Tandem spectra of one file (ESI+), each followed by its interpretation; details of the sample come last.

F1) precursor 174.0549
{76.0380, 0.07}, {105.0290, 0.04}, {110.1023, 0.06}, {118.0658, 0.10} "C8H8N+", {120.1172, 0.05}, {128.0571, 0.09}, {131.9691, 0.05}, {132.9790, 0.04}, {146.0591, 1.00} "C9H8NO+", {147.0650, 0.06}, {149.9412, 0.06}, {150.0163, 0.04}, {152.0607, 0.07}, {155.1036, 0.07}, {160.0343, 0.08}, {169.0252, 0.05}
Annotation: Ion C10H8NO2+, likely [M+H]+ of C10H7NO2; structure open. (p = 0.90). Eluted at 2.2 min.

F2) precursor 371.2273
{89.0594, 1.00} "C4H9O2+", {107.0516, 0.03}, {107.0695, 0.06} "C4H11O3+", {133.0851, 0.79} "C6H13O3+", {134.0881, 0.07}, {137.0959, 0.03}, {149.0609, 0.03}, {173.1414, 0.03}, {175.0948, 0.08}, {177.1118, 0.41} "C8H17O4+", {200.0337, 0.04}, {221.1387, 0.10} "C10H21O5+", {265.1682, 0.06}, {283.1754, 0.09} "C12H27O7+", {297.1106, 0.04}, {303.0756, 0.04}, {327.2007, 0.12} "C14H31O8+", {355.0816, 0.03}, {355.2479, 0.03}, {368.9500, 0.03}, {369.2024, 0.05}, {371.2267, 0.78} "C16H35O9+ precursor"
Annotation: The ion is C16H35O9+. Class: Organooxygen compounds. (p = 0.99). Eluted at 2.3 min.

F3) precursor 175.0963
{79.0552, 0.03}, {83.0847, 0.46} "C6H11+", {111.0820, 0.22}, {117.0727, 0.03}, {128.8475, 0.02}, {129.0522, 0.03}, {130.0121, 0.03}, {139.0532, 0.03}, {139.0770, 0.04}, {149.9618, 0.03}, {150.0217, 0.03}, {152.0442, 0.03}, {156.9588, 0.04}, {157.0850, 0.72} "C8H13O3+", {158.0854, 0.04}, {159.9395, 0.02}, {167.0169, 0.03}, {175.0978, 1.00} "C8H15O4+ precursor"
Annotation: Putatively Suberic acid (C8H14O4, [M+H]+): O=C(O)CCCCCCC(=O)O. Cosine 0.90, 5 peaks. Eluted at 2.5 min.

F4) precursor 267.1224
{128.0618, 0.04}, {129.0701, 0.07} "C10H9+", {131.0844, 0.03}, {141.0694, 0.02}, {144.0567, 0.03}, {145.0644, 0.03}, {157.0623, 0.02}, {159.0799, 0.12} "C11H11O+", {169.0759, 0.02}, {171.0795, 0.03}, {173.0588, 0.02}, {187.0753, 0.10} "C12H11O2+", {188.0810, 0.02}, {189.0903, 0.03}, {203.0686, 0.03}, {204.0757, 0.06}, {205.0842, 0.04}, {219.1000, 0.03}, {231.1004, 0.03}, {237.1126, 0.03}, {249.1122, 1.00} "C14H17O4+", {250.1154, 0.18}
Annotation: Ion C14H19O5+, likely [M+H]+ of C14H18O5; structure open. (p = 0.92). Eluted at 2.6 min.

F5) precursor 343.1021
{85.0270, 0.03}, {96.0889, 0.03}, {97.0287, 0.04}, {105.0325, 0.22} "C7H5O+", {127.0374, 0.03}, {140.0437, 0.03}, {153.0541, 0.05} "C8H9O3+", {162.1034, 0.03}, {162.9780, 0.03}, {163.0747, 0.83} "C10H11O2+", {164.0789, 0.10}, {181.0484, 1.00} "C9H9O4+", {182.0494, 0.10}, {197.0600, 0.04}, {199.0587, 0.11} "C9H11O5+", {305.1762, 0.03}, {321.1055, 0.03}, {325.0946, 0.18}, {325.2063, 0.03}, {327.0938, 0.04}, {341.1649, 0.04}, {341.1922, 0.04}
Annotation: The ion is C15H19O9+. (p = 0.99). Eluted at 2.7 min.

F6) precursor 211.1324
{78.8948, 0.06}, {81.0340, 0.19} "C5H5O+", {83.0875, 0.06}, {91.0551, 0.11}, {99.0790, 0.08}, {105.0332, 0.40} "C7H5O+", {106.0352, 0.05}, {119.0855, 0.14} "C9H11+", {121.1018, 0.05} "C9H13+", {123.0447, 0.07} "C7H7O2+", {143.0627, 0.07}, {147.1172, 0.13} "C11H15+", {149.0594, 0.66} "C9H9O2+", {155.0468, 0.06}, {157.1019, 0.10}, {158.0566, 0.06}, {175.1107, 0.10} "C12H15O+", {182.0876, 0.07}, {186.9724, 0.06}, {188.0827, 0.12}, {193.1222, 0.61} "C12H17O2+", {211.1310, 1.00} "C12H19O3+ precursor"
Annotation: The ion is C12H19O3+. (p = 0.98). Eluted at 4.3 min.

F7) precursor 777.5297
{145.1021, 0.04}, {147.1163, 0.05} "C11H15+", {199.1472, 0.03}, {211.1481, 0.03}, {213.1629, 0.04} "C16H21+", {243.1369, 0.02}, {307.2422, 0.06} "C23H31+", {309.2563, 0.02}, {325.2529, 0.54} "C23H33O+", {326.2553, 0.09}, {335.2389, 0.10}, {353.2470, 0.22} "C24H33O2+", {354.2503, 0.03}, {355.2626, 0.05} "C24H35O2+", {371.2574, 1.00} "C24H35O3+", {372.2603, 0.25}, {373.2726, 0.07} "C24H37O3+", {389.1679, 0.08}, {389.2692, 0.94} "C24H37O4+", {390.2733, 0.27}, {391.2844, 0.09} "C24H39O4+", {427.2148, 0.02}
Annotation: The ion is C48H73O8+. Class: Steroids and steroid derivatives. (p = 1.00). Eluted at 5.0 min.

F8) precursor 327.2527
{79.0532, 0.30} "C6H7+", {81.0700, 1.00} "C6H9+", {83.0851, 0.29} "C6H11+", {91.0540, 0.12} "C7H7+", {93.0690, 0.52} "C7H9+", {95.0852, 1.00} "C7H11+", {97.1024, 0.16}, {103.0385, 0.15} "C4H7O3+", {107.0847, 0.29} "C8H11+", {109.1007, 0.80} "C8H13+", {121.1007, 0.47} "C9H13+", {135.1160, 0.57} "C10H15+", {137.1324, 0.12} "C10H17+", {147.1187, 0.15}, {149.1337, 0.48}, {163.1465, 0.12}, {231.2102, 0.20} "C17H27+", {249.2203, 0.35} "C17H29O+", {267.2303, 0.12} "C17H31O2+", {291.2317, 0.33} "C19H31O2+", {292.2383, 0.12} "C19H32O2+•", {309.2389, 0.39}
Annotation: Ion C19H35O4+, likely [M+H]+ of C19H34O4; structure open. (p = 0.81). Eluted at 5.7 min.
Possible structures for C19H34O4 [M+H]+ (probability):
- Avocadyne Acetate, C#CCCCCCCCCCCCC(O)CC(O)COC(C)=O (30%)
- 1,2-dihydroxyheptadec-16-yn-4-yl acetate, C#CCCCCCCCCCCCC(CC(O)CO)OC(C)=O (5%)
- not listed (65%)

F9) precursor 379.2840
{81.0688, 0.23} "C6H9+", {95.0846, 0.33} "C7H11+", {109.1020, 0.17}, {113.0600, 0.09} "C6H9O2+", {121.1010, 0.09} "C9H13+", {123.1157, 0.12} "C9H15+", {133.1006, 0.08} "C10H13+", {135.1160, 0.09} "C10H15+", {137.1308, 0.09}, {149.1314, 0.07} "C11H17+", {151.0383, 0.07} "C8H7O3+", {163.0749, 0.24} "C10H11O2+", {163.1464, 0.12}, {175.1482, 0.08} "C13H19+", {283.2404, 0.11} "C21H31+", {301.2525, 1.00} "C21H33O+", {302.2549, 0.11}, {319.2625, 0.13} "C21H35O2+", {345.2424, 0.37} "C22H33O3+", {346.2440, 0.08}, {361.2699, 0.08}, {379.2869, 0.11} "C23H39O4+ precursor"
Annotation: The ion is C23H39O4+. (p = 0.95). Eluted at 5.9 min.

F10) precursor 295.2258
{79.0543, 0.06} "C6H7+", {81.0701, 0.16} "C6H9+", {91.0530, 0.07}, {93.0698, 0.18} "C7H9+", {95.0853, 0.08} "C7H11+", {99.0795, 0.20} "C6H11O+", {107.0857, 0.11} "C8H11+", {121.1014, 0.12} "C9H13+", {125.0970, 0.06}, {133.1022, 0.10}, {135.1144, 0.14}, {149.1330, 0.11} "C11H17+", {151.1103, 0.11}, {161.1324, 0.10} "C12H17+", {179.1428, 0.81} "C12H19O+", {180.1461, 0.15}, {189.1126, 0.09}, {235.1689, 0.06} "C15H23O2+", {259.2044, 0.11} "C18H27O+", {277.2160, 1.00} "C18H29O2+", {278.2169, 0.19}, {295.2282, 0.13} "C18H31O3+ precursor"
Annotation: FA 18:3;O, C18H30O3, [M+H]+ (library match). (fatty acid). Eluted at 5.9 min.

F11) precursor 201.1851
{81.0697, 0.08} "C6H9+", {83.0863, 0.05}, {85.1011, 0.07} "C6H13+", {89.0370, 0.02}, {89.0603, 0.41}, {95.0855, 0.08} "C7H11+", {97.0663, 0.04}, {97.1038, 0.02}, {101.0575, 0.02}, {103.0751, 0.25} "C5H11O2+", {117.0891, 0.07}, {125.0929, 0.05}, {129.1266, 0.02} "C8H17O+", {131.1043, 0.05}, {135.1014, 0.03}, {145.1224, 0.03} "C8H17O2+", {149.1173, 0.04}, {159.1332, 0.05}, {163.1498, 0.03}, {179.1132, 0.03}, {181.1656, 0.04}, {201.1841, 1.00} "C12H25O2+ precursor"
Annotation: The ion is C12H25O2+. (p = 0.99). Eluted at 6.2 min.
Possible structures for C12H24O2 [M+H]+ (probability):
- Dodecanoic acid, CCCCCCCCCCCC(=O)O (26%)
- Methyl undecanoate, CCCCCCCCCCC(=O)OC (9%)
- Decyl acetate, CCCCCCCCCCOC(C)=O (6%)
- not listed (59%)

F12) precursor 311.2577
{79.0532, 0.07} "C6H7+", {81.0698, 0.59} "C6H9+", {83.0850, 0.13} "C6H11+", {93.0711, 0.06}, {95.0850, 1.00} "C7H11+", {96.0864, 0.05}, {97.1003, 0.17} "C7H13+", {109.1015, 0.40} "C8H13+", {111.1166, 0.08} "C8H15+", {121.1004, 0.34} "C9H13+", {123.1166, 0.19} "C9H15+", {135.1154, 0.17}, {137.1292, 0.08}, {149.0579, 0.07}, {149.1320, 0.12} "C11H17+", {151.1469, 0.14} "C11H19+", {177.1625, 0.08} "C13H21+", {233.2258, 0.13} "C17H29+", {234.2310, 0.05}, {251.2336, 0.09}, {293.2422, 0.08}, {311.2550, 0.26} "C19H35O3+ precursor"
Annotation: The ion is C19H35O3+. Class: Fatty Acyls. (p = 1.00). Eluted at 6.4 min.

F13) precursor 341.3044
{81.0700, 0.40} "C6H9+", {83.0848, 0.14} "C6H11+", {87.0435, 0.24} "C4H7O2+", {93.0691, 0.14} "C7H9+", {95.0853, 0.50} "C7H11+", {97.1008, 0.20} "C7H13+", {109.1006, 0.31} "C8H13+", {121.1010, 0.50} "C9H13+", {123.1150, 0.21}, {133.1014, 0.23} "C10H13+", {135.1166, 0.48} "C10H15+", {137.1323, 0.15} "C10H17+", {147.1169, 0.19} "C11H15+", {149.1322, 0.19} "C11H17+", {161.1320, 0.13} "C12H17+", {163.0755, 0.22}, {165.1638, 0.12} "C12H21+", {287.2737, 0.52} "C21H35+", {305.2854, 0.33}, {306.2848, 0.12}, {323.2937, 1.00} "C21H39O2+", {324.2958, 0.18}
Annotation: The ion is C21H41O3+. Possibly formed in the source. (p = 1.00). Eluted at 6.6 min.

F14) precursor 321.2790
{79.0527, 0.06}, {81.0338, 0.04} "C5H5O+", {81.0698, 0.13} "C6H9+", {83.0848, 0.03} "C6H11+", {87.0441, 0.07} "C4H7O2+", {91.0534, 0.03} "C7H7+", {93.0701, 0.06} "C7H9+", {95.0858, 0.10} "C7H11+", {97.1008, 0.02} "C7H13+", {105.0703, 0.03} "C8H9+", {107.0856, 0.04} "C8H11+", {109.1011, 0.05} "C8H13+", {113.0598, 0.08} "C6H9O2+", {121.1012, 0.06} "C9H13+", {123.1174, 0.03} "C9H15+", {131.0844, 0.03} "C10H11+", {133.1007, 0.03} "C10H13+", {135.1162, 0.04} "C10H15+", {145.1027, 0.04}, {285.2591, 0.02}, {303.2685, 0.03} "C21H35O+", {321.2787, 1.00} "C21H37O2+ precursor"
Annotation: The ion is C21H37O2+. (p = 1.00). Eluted at 6.7 min.

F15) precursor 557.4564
{81.0694, 0.17} "C6H9+", {95.0853, 0.18} "C7H11+", {109.1007, 0.23} "C8H13+", {119.0855, 0.06} "C9H11+", {123.1189, 0.16}, {133.0982, 0.05}, {135.1173, 0.07} "C10H15+", {137.1325, 0.12} "C10H17+", {151.1507, 0.08}, {163.1491, 0.05}, {173.1336, 0.07}, {187.1468, 0.10} "C14H19+", {195.1377, 0.05} "C12H19O2+", {209.1535, 0.10} "C13H21O2+", {237.1836, 0.07} "C15H25O2+", {243.2057, 0.04}, {261.2141, 0.05}, {279.2310, 1.00} "C18H31O2+", {280.2324, 0.21}, {371.2328, 0.06}, {555.3664, 0.07}, {557.4594, 0.31} "C36H61O4+ precursor"
Annotation: The ion is C36H61O4+. (p = 1.00). Eluted at 6.9 min.

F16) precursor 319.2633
{79.0547, 0.12} "C6H7+", {87.0437, 0.22} "C4H7O2+", {93.0693, 0.18} "C7H9+", {95.0478, 0.16}, {95.0858, 0.24} "C7H11+", {105.0691, 0.09} "C8H9+", {113.0590, 1.00} "C6H9O2+", {135.1115, 0.09}, {137.1320, 0.12} "C10H17+", {147.1171, 0.13} "C11H15+", {149.1337, 0.09}, {161.1312, 0.10} "C12H17+", {163.1479, 0.08} "C12H19+", {183.1469, 0.07}, {189.1320, 0.10}, {197.1535, 0.07} "C12H21O2+", {207.1377, 0.08} "C13H19O2+", {223.1684, 0.13} "C14H23O2+", {245.2231, 0.11}, {283.2384, 0.08}, {301.2531, 0.07} "C21H33O+", {319.2618, 0.42} "C21H35O2+ precursor"
Annotation: The ion is C21H35O2+. (p = 1.00). Eluted at 7.1 min.

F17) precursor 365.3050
{79.0540, 0.26} "C6H7+", {81.0698, 0.97} "C6H9+", {83.0870, 0.20}, {93.0692, 0.46} "C7H9+", {95.0852, 1.00} "C7H11+", {97.1011, 0.16} "C7H13+", {109.1013, 0.70} "C8H13+", {121.1006, 0.56} "C9H13+", {123.1136, 0.38}, {135.1161, 0.96} "C10H15+", {137.1348, 0.43}, {147.1156, 0.17} "C11H15+", {149.1324, 0.37} "C11H17+", {151.0965, 0.35}, {151.1493, 0.21}, {175.1474, 0.19} "C13H19+", {177.1678, 0.20}, {205.2018, 0.22}, {287.2751, 0.65}, {305.2821, 0.89} "C21H37O+", {306.2918, 0.15}, {363.2917, 0.22}
Annotation: The ion is C23H41O3+. (p = 1.00). Eluted at 7.2 min.

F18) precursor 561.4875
{83.0853, 0.23} "C6H11+", {95.0849, 0.12} "C7H11+", {97.1007, 0.38} "C7H13+", {109.1009, 0.13} "C8H13+", {111.1167, 0.20} "C8H15+", {121.1016, 0.14} "C9H13+", {125.1314, 0.19} "C9H17+", {133.1000, 0.11} "C10H13+", {147.1162, 0.12} "C11H15+", {149.1322, 0.10} "C11H17+", {161.1321, 0.11} "C12H17+", {165.1284, 0.13}, {175.1461, 0.10}, {179.1445, 0.18}, {193.1572, 0.13}, {245.2261, 0.52} "C18H29+", {246.2276, 0.12}, {263.2368, 1.00} "C18H31O+", {264.2414, 0.21}, {281.2459, 0.24} "C18H33O2+", {543.4802, 0.21}, {561.4861, 0.62} "C36H65O4+ precursor"
Annotation: The ion is C36H65O4+. (p = 1.00). Eluted at 7.2 min.

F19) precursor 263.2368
{81.0717, 0.07}, {91.0561, 0.04}, {93.0696, 0.05} "C7H9+", {95.0861, 0.09} "C7H11+", {107.0855, 0.05} "C8H11+", {109.1009, 0.11} "C8H13+", {121.0999, 0.07} "C9H13+", {123.1145, 0.10}, {133.1006, 0.05} "C10H13+", {135.1166, 0.12} "C10H15+", {137.1325, 0.03} "C10H17+", {147.1163, 0.04} "C11H15+", {149.1281, 0.06}, {150.1342, 0.04}, {163.1550, 0.03}, {165.1629, 0.13} "C12H21+", {175.1493, 0.08}, {179.1828, 0.04}, {189.1633, 0.06} "C14H21+", {245.2248, 0.43} "C18H29+", {246.2320, 0.05}, {263.2363, 1.00} "C18H31O+ precursor"
Annotation: The ion is C18H31O+. Class: Fatty Acyls. Possibly formed in the source. (p = 1.00). Eluted at 7.2 min.

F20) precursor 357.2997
{79.0548, 0.12} "C6H7+", {81.0696, 0.22} "C6H9+", {83.0850, 0.12} "C6H11+", {93.0691, 0.11} "C7H9+", {95.0843, 0.43}, {107.0835, 0.14}, {109.1011, 0.16} "C8H13+", {111.1174, 0.13} "C8H15+", {121.1015, 0.36} "C9H13+", {123.1163, 0.23} "C9H15+", {135.1163, 0.44} "C10H15+", {149.1239, 0.13}, {163.1495, 0.17}, {247.2428, 0.44}, {261.2600, 0.25}, {265.2513, 1.00} "C18H33O+", {266.2639, 0.19}, {279.2663, 0.12}, {280.2823, 0.12}, {339.2898, 0.44} "C21H39O3+", {340.2943, 0.15}, {355.2784, 0.16}
Annotation: Ion C21H41O4+, likely [M+H]+ of C21H40O4; structure open. Class: Glycerolipids. (p = 0.93). Eluted at 7.3 min.

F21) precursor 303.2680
{79.0554, 0.13}, {81.0332, 0.68} "C5H5O+", {81.0689, 0.31} "C6H9+", {83.0854, 0.19} "C6H11+", {91.0544, 0.10} "C7H7+", {93.0704, 0.14} "C7H9+", {95.0486, 0.14} "C6H7O+", {95.0844, 0.28} "C7H11+", {97.1003, 0.20} "C7H13+", {105.0682, 0.11}, {109.1005, 0.19} "C8H13+", {119.0862, 0.13} "C9H11+", {121.0648, 0.12} "C8H9O+", {121.1002, 0.23} "C9H13+", {123.0800, 0.16} "C8H11O+", {131.0845, 0.13} "C10H11+", {133.0999, 0.12} "C10H13+", {135.1172, 0.12} "C10H15+", {145.1008, 0.11} "C11H13+", {159.1144, 0.11}, {285.2578, 0.21} "C21H33+", {303.2673, 1.00} "C21H35O+ precursor"
Annotation: The ion is C21H35O+. (p = 1.00). Eluted at 7.3 min.

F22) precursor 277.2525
{81.0697, 0.02} "C6H9+", {83.0864, 0.04}, {95.0488, 0.23} "C6H7O+", {95.0858, 0.03} "C7H11+", {96.0496, 0.02}, {97.1008, 0.02} "C7H13+", {105.0702, 0.02} "C8H9+", {107.0901, 0.02}, {109.0643, 0.02} "C7H9O+", {117.0941, 0.02}, {129.0695, 0.02}, {133.1006, 0.02} "C10H13+", {135.1103, 0.02}, {179.1465, 0.02}, {225.0831, 0.02}, {236.1014, 0.02}, {277.2529, 1.00} "C19H33O+ precursor"
Annotation: The ion is C19H33O+. (p = 0.99). Eluted at 7.3 min.
Possible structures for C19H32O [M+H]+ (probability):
- 2-pentadec-14-enylfuran, C=CCCCCCCCCCCCCCc1ccco1 (11%)
- not listed (89%)

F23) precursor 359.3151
{81.0701, 0.65} "C6H9+", {83.0853, 0.31} "C6H11+", {85.1005, 0.10} "C6H13+", {95.0848, 0.99} "C7H11+", {96.0883, 0.09}, {97.1012, 0.47} "C7H13+", {109.1006, 1.00} "C8H13+", {111.1156, 0.24} "C8H15+", {123.1171, 0.35} "C9H15+", {125.1324, 0.13} "C9H17+", {137.1317, 0.25} "C10H17+", {151.1445, 0.09}, {153.1655, 0.12}, {163.0777, 0.30}, {165.1625, 0.11} "C12H21+", {193.1934, 0.12}, {207.2111, 0.12}, {263.2742, 0.50}, {281.2839, 0.47} "C19H37O+", {282.2880, 0.11}, {323.2899, 0.25}, {341.3078, 0.23}
Annotation: Ion C21H43O4+, likely [M+H]+ of C21H42O4; structure open. Class: Fatty Acyls. (p = 0.94). Eluted at 7.5 min.
Possible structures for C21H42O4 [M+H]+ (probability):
- CCCCCCCCCCCCCCCC(O)CC(O)COC(C)=O (in silico) (19%)
- methyl 3,8-dihydroxyicosanoate, CCCCCCCCCCCCC(O)CCCCC(O)CC(=O)OC (3%)
- not listed (78%)

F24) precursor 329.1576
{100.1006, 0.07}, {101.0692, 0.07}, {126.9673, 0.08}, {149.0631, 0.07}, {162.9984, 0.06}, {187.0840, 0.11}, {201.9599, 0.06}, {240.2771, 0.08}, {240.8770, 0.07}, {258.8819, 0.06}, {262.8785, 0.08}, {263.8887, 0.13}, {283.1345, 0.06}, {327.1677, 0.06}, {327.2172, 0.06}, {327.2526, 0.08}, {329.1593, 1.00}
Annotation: No annotation. Eluted at 10.8 min.

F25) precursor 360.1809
{77.0356, 0.04}, {105.0321, 0.34}, {163.0744, 1.00} "C10H11O2+", {164.0772, 0.13}, {179.0425, 0.04}, {198.9543, 0.03}, {262.8898, 0.05}, {267.8795, 0.05}, {278.8557, 0.04}, {290.8687, 0.04}, {299.8632, 0.03}, {302.8595, 0.05}, {310.8362, 0.06}, {310.9183, 0.04}, {314.8662, 0.10}, {317.3465, 0.04}, {328.2177, 0.05}, {332.8800, 0.14}, {334.9069, 0.04}, {337.8867, 0.06}, {346.8426, 0.04}, {350.8796, 0.06}
Annotation: The ion is C20H26NO5+. (p = 0.91). Eluted at 11.5 min.

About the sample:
Source: Homo sapiens
Instrument: maXis
Study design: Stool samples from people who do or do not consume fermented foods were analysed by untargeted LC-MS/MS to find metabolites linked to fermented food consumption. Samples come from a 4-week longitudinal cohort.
Sample: material: feces
Data set: Danone fermentation study
Keywords: fecal, fermentation, fermented foods
